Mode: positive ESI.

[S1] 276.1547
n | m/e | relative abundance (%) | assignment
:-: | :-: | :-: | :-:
1 | 276.157 | 6 | precursor
2 | 231.135 | 4 | 
3 | 214.144 | 4 | 
4 | 189.123 | 62 | C8H17N2O3+ (C3H5NO2 lost)
5 | 171.113 | 5 | C8H15N2O2+
6 | 145.061 | 54 | C5H9N2O3+
7 | 143.118 | 35 | C7H15N2O+
8 | 132.102 | 91 | C6H14NO2+
9 | 117.066 | 45 | C4H9N2O2+
10 | 86.097 | 100 | C5H12N+
Annotation: C11H22N3O5+; most likely C11H21N3O5 as [M+H]+. No structure assigned. Class: Carboxylic acids and derivatives. Confidence 0.97. It comes off at 48 s.
Candidates for C11H21N3O5 [M+H]+, with the chance of each: Ser-Gly-Leu, CC(C)CC(NC(=O)CNC(=O)C(N)CO)C(=O)O 0.45 | Ser-Gly-Ile, CCC(C)C(NC(=O)CNC(=O)C(N)CO)C(=O)O 0.05 | not listed 0.50

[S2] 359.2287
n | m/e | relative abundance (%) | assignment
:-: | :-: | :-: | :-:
1 | 359.230 | 23 | precursor
2 | 227.176 | 23 | C12H23N2O2+
3 | 199.181 | 58 | C11H23N2O+
4 | 189.123 | 16 | C8H17N2O3+
5 | 171.113 | 17 | C8H15N2O2+
6 | 143.118 | 14 | C7H15N2O+
7 | 133.061 | 25 | C4H9N2O3+
8 | 129.102 | 38 | C6H13N2O+
9 | 86.097 | 100 | C5H12N+
10 | 84.081 | 33 | C5H10N+
Annotation: C16H31N4O5+; most likely C16H30N4O5 as [M+H]+. No structure assigned. Confidence 0.96. It comes off at 48 s.

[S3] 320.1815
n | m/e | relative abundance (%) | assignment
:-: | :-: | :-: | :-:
1 | 302.171 | 30 | C13H24N3O5+ (H2O lost)
2 | 243.134 | 12 | C11H19N2O4+ (C2H7NO2 lost)
3 | 233.150 | 20 | C10H21N2O4+ (C3H5NO2 lost)
4 | 189.087 | 96 | C7H13N2O4+
5 | 161.092 | 84 | C6H13N2O3+
6 | 143.082 | 68 | C6H11N2O2+
7 | 132.102 | 26 | C6H14NO2+
8 | 116.071 | 100 | C5H10NO2+
9 | 98.060 | 27 | C5H8NO+
10 | 86.097 | 35 | C5H12N+
Annotation: C13H26N3O6+; most likely C13H25N3O6 as [M+H]+. No structure assigned. Class: Carboxylic acids and derivatives. Confidence 0.99. It comes off at 48 s.

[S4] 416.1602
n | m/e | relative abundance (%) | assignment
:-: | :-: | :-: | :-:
1 | 416.160 | 25 | precursor
2 | 398.150 | 25 | C16H24N5O5S+ (H2O lost)
3 | 380.139 | 23 | C16H22N5O4S+ (2 H2O lost)
4 | 297.101 | 21 | C12H17N4O3S+
5 | 279.091 | 13 | 
6 | 269.107 | 14 | 
7 | 267.109 | 10 | C11H15N4O4+
8 | 251.096 | 13 | 
9 | 239.114 | 6 | C10H15N4O3+
10 | 110.071 | 100 | C5H8N3+
Annotation: C16H26N5O6S+; most likely C16H25N5O6S as [M+H]+. No structure assigned. Class: Polypeptides. Confidence 0.99. It comes off at 49 s.

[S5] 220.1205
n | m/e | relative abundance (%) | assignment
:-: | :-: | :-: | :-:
1 | 220.119 | 41 | precursor
2 | 202.109 | 12 | C10H12N5+ (H2O lost)
3 | 185.082 | 7 | C10H9N4+ (H2O + NH3 lost)
4 | 148.062 | 3 | C6H6N5+ (C4H8O lost)
5 | 136.062 | 100 | C5H6N5+ protonated adenine
Annotation: [M+H]+, C10H13N5O, CC(=CCNc1ncnc2nc[nH]c12)CO, Zeatin [level 2]. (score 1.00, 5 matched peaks). It comes off at 49 s.

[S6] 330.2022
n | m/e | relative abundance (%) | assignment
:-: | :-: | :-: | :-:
1 | 330.204 | 21 | precursor
2 | 312.192 | 3 | 
3 | 217.119 | 100 | C9H17N2O4+
4 | 211.144 | 12 | C11H19N2O2+
5 | 199.108 | 5 | C9H15N2O3+
6 | 183.149 | 10 | C10H19N2O+
7 | 120.066 | 2 | 
8 | 112.076 | 2 | 
9 | 98.060 | 2 | 
10 | 86.097 | 16 | C5H12N+
Annotation: C15H28N3O5+; most likely C15H27N3O5 as [M+H]+. No structure assigned. Class: Carboxylic acids and derivatives. Confidence 1.00. It comes off at 50 s.
Candidates for C15H27N3O5 [M+H]+, with the chance of each: Ile-Pro-Thr, CCC(C)C(N)C(=O)N1CCCC1C(=O)NC(C(=O)O)C(C)O 0.30 | Leu-Pro-Thr, CC(C)CC(N)C(=O)N1CCCC1C(=O)NC(C(=O)O)C(C)O 0.17 | not listed 0.53

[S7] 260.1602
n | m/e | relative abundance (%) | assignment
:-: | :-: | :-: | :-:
1 | 212.056 | 6 | 
2 | 203.139 | 7 | C9H19N2O3+ (C2H3NO lost)
3 | 189.123 | 9 | C8H17N2O3+ (C3H5NO lost)
4 | 166.050 | 9 | 
5 | 157.134 | 5 | C8H17N2O+
6 | 143.118 | 8 | C7H15N2O+
7 | 132.102 | 87 | C6H14NO2+
8 | 129.066 | 53 | C5H9N2O2+
9 | 101.071 | 100 | C4H9N2O+
10 | 86.097 | 90 | C5H12N+
Annotation: C11H22N3O4+; most likely C11H21N3O4 as [M+H]+. No structure assigned. Confidence 0.98. It comes off at 50 s.

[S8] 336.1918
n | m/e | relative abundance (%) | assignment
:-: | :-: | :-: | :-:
1 | 336.192 | 60 | precursor
2 | 319.165 | 38 | C17H23N2O4+ (NH3 lost)
3 | 318.181 | 6 | C17H24N3O3+ (H2O lost)
4 | 277.155 | 8 | C15H21N2O3+ (C2H5NO lost)
5 | 275.139 | 8 | C15H19N2O3+ (C2H7NO lost)
6 | 189.124 | 13 | C8H17N2O3+
7 | 171.113 | 11 | C8H15N2O2+
8 | 126.091 | 100 | C7H12NO+
9 | 125.107 | 20 | C7H13N2+
10 | 84.081 | 69 | C5H10N+
Annotation: C17H26N3O4+; most likely C17H25N3O4 as [M+H]+. No structure assigned. Class: Carboxylic acids and derivatives. Confidence 0.99. It comes off at 51 s.

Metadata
Organism: Amycolatopsis
Instrument: Q-Exactive
Study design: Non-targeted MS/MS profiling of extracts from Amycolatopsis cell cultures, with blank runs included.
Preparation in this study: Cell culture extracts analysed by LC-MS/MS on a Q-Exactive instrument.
Method: Q-Exactive LC-MS/MS
Material: cell culture extract
Project: Amycolatopsis Extracts
Keywords: Amycolatopsis, LC-MS/MS, extracts
